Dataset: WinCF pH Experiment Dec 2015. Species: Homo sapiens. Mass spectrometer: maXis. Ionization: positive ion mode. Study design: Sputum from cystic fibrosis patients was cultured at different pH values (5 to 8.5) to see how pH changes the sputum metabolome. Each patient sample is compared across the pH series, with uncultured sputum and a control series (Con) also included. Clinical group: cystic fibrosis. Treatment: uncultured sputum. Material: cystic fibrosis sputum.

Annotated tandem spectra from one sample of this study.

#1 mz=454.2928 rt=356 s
- major: 311.2546 [C19H35O3+],313.2709 [C19H37O3+]
- moderate: 107.0830,109.0995,117.1004,135.0846,142.9519 [C4O4P+],154.9365 [CO7P+],163.1467 [C12H19+],172.0860,173.0247,257.2384,262.1525,280.2580,282.2791 [C18H36NO+],314.2761,344.0974,426.2205
Call: lysophosphatidylethanolamine; LPE 16:0; C21H44NO7P; [M+H]+. Branching and the place of the chain on the backbone are not determined.

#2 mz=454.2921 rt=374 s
- major: 313.2719 [C19H37O3+]
- moderate: 257.2467 [C16H33O2+],282.2792 [C18H36NO+],311.2556 [C19H35O3+],314.2781
- minor: 104.1079,109.1044,136.1160,155.0085,175.0084,191.0383,205.0687,216.0664,240.2417,277.1505,278.9073,312.2558,325.2287
Call: Level 3: LPE 16:0 | C21H44NO7P | [M+H]+.

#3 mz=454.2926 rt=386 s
- major: 313.2723 [C19H37O3+]
- moderate: 239.2350 [C16H31O+],282.2775 [C18H36NO+],314.2758
- minor: 95.0859 [C7H11+],109.1009 [C8H13+],123.1147,125.1353,155.0116,173.0191,173.1526,240.2375,257.2446,275.2556,311.2563 [C19H35O3+],315.2772
Call: LPE 16:0, C21H44NO7P, [M+H]+; lysophosphatidylethanolamine by its class-specific fragments.

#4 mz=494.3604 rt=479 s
- major: 322.3449 [C22H44N+]
- moderate: 323.3484,340.3565 [C22H46NO+],420.3213 [C22H47NO4P+]
- minor: 98.9830,112.1135,123.1150,133.0843,136.0196,142.0259,155.0095 [C3H8O5P+],198.0529,324.3509,341.3589,421.3275,476.3435,477.3528,494.3576 [C25H53NO6P+ precursor]
Call: Level 3: C25H52NO6P | [M+H]+ | LPE O-20:1 or isomer.

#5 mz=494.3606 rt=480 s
- major: 322.3462 [C22H44N+]
- moderate: 155.0087 [C3H8O5P+],323.3503,340.3567 [C22H46NO+],420.3234 [C22H47NO4P+]
- minor: 95.0863,98.9868,140.0676,184.0718,324.3526,341.3592,342.3575,476.3499 [C25H51NO5P+],494.3597 [C25H53NO6P+ precursor]
Call: Lipid LPE O-20:1 (C25H52NO6P, [M+H]+); chains and positions are not fixed.

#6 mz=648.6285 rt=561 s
- major: 264.2654
- moderate: 138.1072,184.0694,265.2725,266.2788,282.2769 [C18H36NO+],283.2714,612.6121
- minor: 170.1514,179.0340,183.2128,223.0536,258.2885,275.2808,317.2858,449.4414,466.4655,646.3451
Call: Cer 18:1;O2/24:1, C42H81NO3, [M+H]+; ceramide by its class-specific fragments.

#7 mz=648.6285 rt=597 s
- major: 264.2675 [C18H34N+]
- moderate: 265.2688,282.2779 [C18H36NO+],283.2795,612.6110,630.6255
- minor: 109.0979,117.1025,135.1123,149.1326 [C11H17+],150.1320,173.1254,181.1707,191.0713,252.2653,253.2676,255.1319,264.3176
Call: ceramide; Cer 18:1;O2/24:1; C42H81NO3; [M+H]+. Double-bond positions are not determined.

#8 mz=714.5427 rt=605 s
- major: 184.0716,337.2713 [C21H37O3+]
- moderate: 264.2664 [C18H34N+],293.2838 [C20H37O+],306.2724,338.2796 [C17H41NO3P+],339.2881 [C21H39O3+],575.5007 [C37H67O4+],577.5128
- minor: 109.1041,149.1337,184.0369 [C4H11NO5P+],185.0712,203.8635,340.3046,379.2766,452.3138 [C22H47NO6P+],576.5026
Call: Lipid: PC O-32:3 (C40H76NO7P, [M+H]+). Only the total of carbons and double bonds is known.

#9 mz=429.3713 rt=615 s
- major: 165.0895 [C10H13O2+]
- moderate: 149.0974,151.0769,151.1520,163.1115 [C11H15O+],165.0528,166.0934,167.0662,176.0806,177.0898 [C11H13O2+],179.1059 [C11H15O2+],187.1107 [C13H15O+],187.1515,189.0955,189.1269 [C13H17O+],191.1046 [C12H15O2+],205.1217 [C13H17O2+],219.1328
Call: Ion formula C29H49O2+; adduct and structure open.

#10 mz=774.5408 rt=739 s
- major: 164.0075,184.0720
- moderate: 119.0901,123.1216,145.9961,150.1396,157.0969,166.0178,264.2645,361.2708 [C23H37O3+],387.2918 [C28H37N+•],389.3027 [C25H41O3+],417.2360 [C21H38O6P+],511.5643,633.5676,731.5013 [C43H72O7P+],772.5259,774.5356 [C45H77NO7P+ precursor]
Call: Level 4: C45H77NO7P+.

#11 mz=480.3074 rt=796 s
- major: 339.2865 [C21H39O3+]
- moderate: 95.0863 [C7H11+],155.0147,308.2919 [C20H38NO+],340.2895
- minor: 101.0609,109.1003 [C8H13+],116.0530,123.1171 [C9H15+],127.1103 [C8H15O+],135.1174 [C10H15+],148.9604,165.1632 [C12H21+],216.9210,247.2358,287.1494,341.2939,403.1685
Call: Level 3: LPE 18:1 | C23H46NO7P | [M+H]+.
